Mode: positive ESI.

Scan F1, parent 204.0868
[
138.0550 = 1.00 C7H8NO2+ (loss of CH6O3)
144.0655 = 0.30 C6H10NO3+ (loss of C2H4O2)
126.0550 = 0.23 C6H8NO2+ (loss of C2H6O3)
168.0652 = 0.12 C8H10NO3+ (loss of 2 H2O)
98.0600 = 0.07 C5H8NO+
124.0869 = 0.07
96.0444 = 0.05 C5H6NO+
158.0811 = 0.04
84.0444 = 0.03 C4H6NO+
127.0390 = 0.03 C6H7O3+ (loss of C2H7NO2)
81.0334 = 0.02 C5H5O+
77.9827 = 0.02
131.0190 = 0.02
52.0832 = 0.02
51.9262 = 0.02
]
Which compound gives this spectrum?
Level 2: N-acetylglucosamine | C8H15NO6 | [M+H-H2O]+ | CC(=O)NC1C(O)OC(CO)C(O)C1O Alternative with the same formula: N-Acetyl-D-Mannosamine (CC(=O)NC(C=O)C(O)C(O)C(O)CO). (Organic oxygen compounds / Organooxygen compounds). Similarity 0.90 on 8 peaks. Eluted at 562 s.

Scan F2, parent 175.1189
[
175.1190 = 1.00 precursor
70.0652 = 0.87 C4H8N+
116.0706 = 0.80 C5H10NO2+ (*CCCC(N)C(=O)O)
60.0558 = 0.70
130.0975 = 0.30 C5H12N3O+ (loss of CH3NO)
158.0925 = 0.27 C6H12N3O2+ (loss of NH3)
112.0869 = 0.09 C5H10N3+ (loss of CH5NO2)
72.0808 = 0.06 C4H10N+
157.1084 = 0.05 C6H13N4O+ (loss of H2O)
115.0865 = 0.03 C5H11N2O+ (loss of CH4N2O)
114.1026 = 0.02 C5H12N3+ (loss of CH3NO2)
]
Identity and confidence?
Arginine, C6H14N4O2, [M+H]+, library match (level 2). SMILES N=C(N)NCCCC(N)C(=O)O. Class: Carboxylic acids and derivatives. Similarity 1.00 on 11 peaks. Eluted at 563 s.

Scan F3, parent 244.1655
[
70.0652 = 1.00 C4H8N+
147.1127 = 0.37 C6H15N2O2+ (loss of C5H7NO)
84.0808 = 0.31 C5H10N+
129.1022 = 0.27 C6H13N2O+
244.1659 = 0.19 precursor
130.0864 = 0.19 C6H12NO2+
101.1072 = 0.09 C5H13N2+
209.1280 = 0.04 C11H17N2O2+ (loss of H2O + NH3)
226.1552 = 0.04
]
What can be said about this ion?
Ion C11H22N3O3+, likely [M+H]+ of C11H21N3O3; structure open. Class: Carboxylic acids and derivatives. Eluted at 563 s.
Structure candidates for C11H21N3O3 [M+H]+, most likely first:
  Lysylproline, NCCCCC(N)C(=O)N1CCCC1C(=O)O, p=16%
  prolyllysine, NCCCCC(NC(=O)C1CCCN1)C(=O)O, p=14%
  other, p=70%

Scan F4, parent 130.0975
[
71.0492 = 1.00 C4H7O+ (loss of CH5N3)
70.0652 = 0.93 C4H8N+ (loss of CH4N2O)
60.0558 = 0.47
84.0444 = 0.46 C4H6NO+ (loss of CH6N2)
130.0975 = 0.46 precursor
74.0965 = 0.09 C4H12N+ (loss of CN2O)
57.0701 = 0.08 C4H9+ (loss of CH3N3O)
88.0757 = 0.07 C4H10NO+ (loss of CH2N2)
84.0808 = 0.05
88.1120 = 0.02
]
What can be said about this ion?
Ion formula C5H12N3O+; adduct and structure open. May be an in-source fragment. Eluted at 564 s.

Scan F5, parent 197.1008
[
179.0903 = 1.00 C6H12N4NaO+ (loss of H2O)
138.0525 = 0.67 C5H9NNaO2+ (loss of CH5N3)
137.0685 = 0.58 C5H10N2NaO+ (loss of CH4N2O)
180.0744 = 0.38 C6H11N3NaO2+ (loss of NH3)
162.0639 = 0.25
197.1013 = 0.15 precursor
82.0375 = 0.05
163.0473 = 0.03
52.0786 = 0.02
173.9718 = 0.02
141.1583 = 0.02
]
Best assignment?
[M+Na]+ of Arginine (C6H14N4O2); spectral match. N=C(N)NCCCC(N)C(=O)O. Class: Organic acids and derivatives / Carboxylic acids and derivatives. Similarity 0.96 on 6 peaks. Eluted at 565 s.

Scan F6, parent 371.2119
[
197.1011 = 1.00 C6H14N4NaO2+
179.0905 = 0.79 C6H12N4NaO+
180.0745 = 0.17 C6H11N3NaO2+
138.0526 = 0.10
137.0686 = 0.07 C5H10N2NaO+
129.0546 = 0.03
175.1191 = 0.03
303.2160 = 0.02
]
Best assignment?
Ion formula C12H28N8NaO4+; adduct and structure open. Class: Carboxylic acids and derivatives. Eluted at 566 s.

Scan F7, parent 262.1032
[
76.0393 = 1.00 C2H6NO2+
133.0608 = 0.95 C4H9N2O3+
190.0532 = 0.34
130.0499 = 0.32 C5H8NO3+
84.0444 = 0.23 C4H6NO+
199.0713 = 0.19 C8H11N2O4+ (loss of CH5NO2)
233.0958 = 0.14
187.0713 = 0.12 C7H11N2O4+ (loss of C2H5NO2)
245.0763 = 0.09 C9H13N2O6+ (loss of NH3)
124.0393 = 0.07 C6H6NO2+
169.0604 = 0.06 C7H9N2O3+ (loss of C2H7NO3)
142.0503 = 0.05 C6H8NO3+
141.0660 = 0.04
81.0333 = 0.04
53.9321 = 0.03
159.0770 = 0.03
115.0504 = 0.03
142.9859 = 0.03
87.0554 = 0.03
232.2264 = 0.03
89.1138 = 0.03
]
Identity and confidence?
Ion C9H16N3O6+, likely [M+H]+ of C9H15N3O6; structure open. Class: Carboxylic acids and derivatives. Eluted at 569 s.
Structure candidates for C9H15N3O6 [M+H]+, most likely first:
  NC(CCC(=O)NCC(=O)NCC(=O)O)C(=O)O, p=45%
  other, p=55%

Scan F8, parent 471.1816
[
208.0606 = 1.00 C10H10NO4+
225.0870 = 0.97 C10H13N2O4+
273.1082 = 0.68 C11H17N2O6+
130.0500 = 0.32 C5H8NO3+
97.0284 = 0.22 C5H5O2+
256.0823 = 0.22 C11H14NO6+
238.0711 = 0.19 C11H12NO5+
291.1189 = 0.11 C11H19N2O7+
81.0334 = 0.11 C5H5O+
226.0713 = 0.11 C10H12NO5+
324.9869 = 0.09
179.0819 = 0.08 C9H11N2O2+
255.0977 = 0.08 C11H15N2O5+
111.0441 = 0.08 C6H7O2+
237.0866 = 0.07 C11H13N2O4+
209.0925 = 0.07 C10H13N2O3+
192.0658 = 0.06 C10H10NO3+
101.0709 = 0.06 C4H9N2O+
157.0608 = 0.05 C6H9N2O3+
220.0611 = 0.05 C11H10NO4+
142.0501 = 0.05 C6H8NO3+
170.8749 = 0.05
]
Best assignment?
Ion C17H31N2O13+, likely [M+H]+ of C17H30N2O13; structure open. Eluted at 570 s.
Structure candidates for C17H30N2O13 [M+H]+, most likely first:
  NC(=O)CCC(NCC1(O)OCC(O)C(OC2OC(CO)C(O)C(O)C2O)C1O)C(=O)O, p=5%
  NC(=O)CCC(NCC(=O)C(O)C(OC1OC(CO)C(O)C(O)C1O)C(O)CO)C(=O)O (in silico), p=5%
  other, p=90%

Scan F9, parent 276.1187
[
130.0499 = 1.00 C5H8NO3+
147.0764 = 0.34 C5H11N2O3+
84.0444 = 0.26 C4H6NO+
101.0710 = 0.09 C4H9N2O+
196.0606 = 0.04
168.0656 = 0.03
102.0549 = 0.03
241.0817 = 0.03
213.0871 = 0.03
242.0658 = 0.02
]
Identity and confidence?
Ion formula C10H18N3O6+; adduct and structure open. Class: Carboxylic acids and derivatives. Eluted at 571 s.

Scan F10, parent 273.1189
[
158.0561 = 1.00 C5H8N3O3+
116.0706 = 0.58 C5H10NO2+
70.0652 = 0.51 C4H8N+
140.0455 = 0.17 C5H6N3O2+
98.0349 = 0.15 C3H4N3O+
273.1190 = 0.12 precursor
210.0873 = 0.10 C9H12N3O3+ (loss of CH5NO2)
228.0979 = 0.04
]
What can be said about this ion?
Ion C10H17N4O5+, likely [M+H]+ of C10H16N4O5; structure open. Class: Carboxylic acids and derivatives. Eluted at 573 s.
Structure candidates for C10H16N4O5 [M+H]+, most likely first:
  NC(CCCN=C1NC(=O)C(CC(=O)O)N1)C(=O)O (in silico), p=21%
  other, p=79%

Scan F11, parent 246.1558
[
246.1560 = 1.00 precursor
175.1190 = 0.90 C6H15N4O2+ (loss of C3H5NO)
158.0925 = 0.36 C6H12N3O2+ (loss of C3H8N2O)
114.0662 = 0.30 C4H8N3O+
229.1295 = 0.28 C9H17N4O3+ (loss of NH3)
70.0652 = 0.27 C4H8N+
60.0558 = 0.15
187.1078 = 0.14 C8H15N2O3+ (loss of CH5N3)
116.0706 = 0.13 C5H10NO2+
115.0866 = 0.11 C5H11N2O+
186.1238 = 0.10 C8H16N3O2+ (loss of CH4N2O)
211.1191 = 0.09 C9H15N4O2+ (loss of H2O + NH3)
112.0869 = 0.08 C5H10N3+
157.1084 = 0.04 C6H13N4O+ (loss of C3H7NO2)
212.1029 = 0.04
130.0975 = 0.04 C5H12N3O+
169.0971 = 0.03 C8H13N2O2+ (loss of CH7N3O)
113.0709 = 0.02
72.0807 = 0.02 C4H10N+
141.1023 = 0.02 C7H13N2O+
]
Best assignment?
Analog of 2-(2-amino-5-carbamimidamidopentanamido)-3-methylpentanoic acid (CCC(C)C(NC(=O)C(N)CCCN=C(N)N)C(=O)O); mass difference -42.0470, -C3H6. (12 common, 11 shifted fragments) Formula C9H19N5O3, [M+H]+. The scaffold is a hypothesis. Eluted at 573 s.

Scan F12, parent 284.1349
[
110.0713 = 1.00 C5H8N3+
156.0768 = 0.11 C6H10N3O2+
249.0979 = 0.11 C11H13N4O3+ (loss of H2O + NH3)
147.0764 = 0.08 C5H11N2O3+
130.0499 = 0.07 C5H8NO3+
155.0929 = 0.06 C6H11N4O+
221.1030 = 0.04 C10H13N4O2+ (loss of CH5NO2)
138.0662 = 0.04 C6H8N3O+
284.1353 = 0.03 precursor
]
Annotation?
Ion C11H18N5O4+, likely [M+H]+ of C11H17N5O4; structure open. Class: Carboxylic acids and derivatives. Eluted at 577 s.
Structure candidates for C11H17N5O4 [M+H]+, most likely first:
  Histidylglutamine, NC(=O)CCC(NC(=O)C(N)Cc1c[nH]cn1)C(=O)O, p=10%
  glutaminylhistidine, NC(=O)CCC(N)C(=O)NC(Cc1cnc[nH]1)C(=O)O, p=4%
  other, p=86%

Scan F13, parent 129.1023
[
129.1022 = 1.00 precursor
112.0995 = 0.93
83.0604 = 0.14 C4H7N2+ (loss of C2H6O)
84.0807 = 0.08 C5H10N+ (loss of CH3NO)
77.0944 = 0.03
]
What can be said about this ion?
Ion formula C6H13N2O+; adduct and structure open. Eluted at 578 s.
Structure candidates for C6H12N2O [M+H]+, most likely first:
  CCC1=NCCCN1O, p=7%
  1-ethyl-3-hydroxy-2-methyl-2H-imidazole, CCN1C=CN(O)C1C, p=6%
  1-oxido-4-aza-1-azoniabicyclo[2.2.2]octane, [O-][N+]12CCN(CC1)CC2, p=5%
  CCN1CCCC1=NO (in silico), p=5%
  other, p=77%

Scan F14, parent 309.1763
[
309.1768 = 1.00 precursor
158.0923 = 0.52 C6H12N3O2+
70.0652 = 0.51 C4H8N+
116.0706 = 0.40 C5H10NO2+
60.0558 = 0.34
175.1189 = 0.19 C6H15N4O2+
232.1174 = 0.16 C10H18NO5+ (loss of CH7N3O)
59.0493 = 0.15 C3H7O+
208.0605 = 0.12
112.0870 = 0.11 C5H10N3+
292.1492 = 0.10
145.0496 = 0.09 C6H9O4+
225.0871 = 0.07
115.0866 = 0.06 C5H11N2O+
130.0500 = 0.06 C5H8NO3+
145.0269 = 0.06
273.1083 = 0.06
69.0170 = 0.05
68.8889 = 0.05
247.9581 = 0.05
69.0396 = 0.04
136.0763 = 0.04 C8H10NO+
]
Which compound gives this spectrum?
Best formula C11H24N4O6 as [M+H]+; not identified further. Eluted at 580 s.

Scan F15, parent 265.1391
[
116.0706 = 1.00 C5H10NO2+
70.0652 = 0.53 C4H8N+
114.0550 = 0.36 C5H8NO2+
229.1184 = 0.32 C10H17N2O4+ (loss of 2 H2O)
98.0602 = 0.16 C5H8NO+
84.0445 = 0.14 C4H6NO+
265.1398 = 0.13 precursor
132.0656 = 0.10 C5H10NO3+
130.0501 = 0.08 C5H8NO3+
230.1016 = 0.06 C10H16NO5+ (loss of H2O + NH3)
181.0614 = 0.05 C8H9N2O3+ (loss of C2H12O3)
247.8850 = 0.04
171.1129 = 0.04 C8H15N2O2+ (loss of C2H6O4)
68.9845 = 0.04
211.1073 = 0.04 C10H15N2O3+ (loss of 3 H2O)
]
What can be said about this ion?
Ion C10H21N2O6+, likely [M+H]+ of C10H20N2O6; structure open. Class: Carboxylic acids and derivatives. Eluted at 583 s.

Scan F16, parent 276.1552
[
84.0808 = 1.00 C5H10N+
213.1235 = 0.42 C10H17N2O3+ (loss of CH5NO2)
130.0863 = 0.39 C6H12NO2+
130.0499 = 0.27 C5H8NO3+
147.1128 = 0.15 C6H15N2O2+
195.1130 = 0.10 C10H15N2O2+ (loss of CH7NO3)
258.1443 = 0.10 C11H20N3O4+ (loss of H2O)
259.1291 = 0.08 C11H19N2O5+ (loss of NH3)
229.9281 = 0.07
276.1553 = 0.06 precursor
147.0769 = 0.04
172.9526 = 0.04
252.9190 = 0.03
84.0443 = 0.03 C4H6NO+
190.9631 = 0.03
129.1023 = 0.03 C6H13N2O+
213.8233 = 0.03
]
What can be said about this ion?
Level 3: C11H21N3O5 | [M+H]+ | NC(CCCCNC(=O)CCC(N)C(=O)O)C(=O)O or isomer. Belongs to Organic acids and derivatives / Carboxylic acids and derivatives. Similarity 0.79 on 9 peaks. Eluted at 586 s.

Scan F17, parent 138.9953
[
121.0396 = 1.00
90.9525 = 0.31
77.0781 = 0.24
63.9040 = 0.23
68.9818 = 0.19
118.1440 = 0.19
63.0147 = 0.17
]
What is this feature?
Unassigned. Eluted at 589 s.

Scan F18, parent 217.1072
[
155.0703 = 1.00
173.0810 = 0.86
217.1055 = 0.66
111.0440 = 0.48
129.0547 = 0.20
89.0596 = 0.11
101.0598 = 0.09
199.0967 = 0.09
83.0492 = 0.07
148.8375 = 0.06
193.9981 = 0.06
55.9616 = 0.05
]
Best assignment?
No annotation. Eluted at 589 s.

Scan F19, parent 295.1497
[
116.0706 = 1.00 C5H10NO2+
259.1288 = 0.72 C11H19N2O5+ (loss of 2 H2O)
70.0652 = 0.46 C4H8N+
211.1080 = 0.35 C10H15N2O3+ (loss of CH8O4)
295.1501 = 0.21 precursor
114.0549 = 0.19 C5H8NO2+
162.0761 = 0.17 C6H12NO4+
144.0654 = 0.14 C6H10NO3+
277.1391 = 0.13 C11H21N2O6+ (loss of H2O)
242.1021 = 0.12 C11H16NO5+ (loss of 2 H2O + NH3)
198.1121 = 0.10 C10H16NO3+ (loss of CH7NO4)
271.8885 = 0.09
260.1133 = 0.08 C11H18NO6+ (loss of H2O + NH3)
96.0443 = 0.08 C5H6NO+
146.0811 = 0.07 C6H12NO3+
128.0705 = 0.07 C6H10NO2+
241.1180 = 0.05 C11H17N2O4+ (loss of 3 H2O)
68.9938 = 0.05
72.0808 = 0.05 C4H10N+
81.0333 = 0.05 C5H5O+
172.1412 = 0.05
115.0863 = 0.05 C5H11N2O+
]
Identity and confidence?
Ion C11H23N2O7+, likely [M+H]+ of C11H22N2O7; structure open. Class: Carboxylic acids and derivatives. Eluted at 590 s.
Structure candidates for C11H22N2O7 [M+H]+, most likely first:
  NCCCC(NCC(=O)C(O)C(O)C(O)CO)C(=O)O, p=15%
  NC(CCCNCC(=O)C(O)C(O)C(O)CO)C(=O)O (in silico), p=12%
  NC(CCCNCC1(O)OCC(O)C(O)C1O)C(=O)O, p=4%
  other, p=69%

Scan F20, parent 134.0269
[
88.0216 = 1.00 C3H6NS+ (loss of CH2O2)
74.0237 = 0.84 C2H4NO2+ (loss of C2H4S)
88.0393 = 0.50 C3H6NO2+ (loss of CH2S)
134.0268 = 0.06 precursor
57.9725 = 0.05
71.0684 = 0.05
99.9633 = 0.05
]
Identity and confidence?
Ion formula C4H8NO2S+; adduct and structure open. Class: Carboxylic acids and derivatives. Eluted at 590 s.

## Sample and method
Organism: Komagataella phaffii
MS platform: Q Exactive HF
Study design: Untargeted HILIC LC-MS/MS metabolomics of the yeast Komagataella phaffii, acquired in positive ion mode on a Q Exactive HF. The dataset holds a single run and supports no comparison between groups.
Sample metadata: method: HILIC BEH Amide, positive mode, Q Exactive HF, ddMS2
Dataset: Komagataella phaffii metabolites BEH Amide 10mM HCOONH4 17min
Keywords: yeast, HILIC, metabolites
Accession: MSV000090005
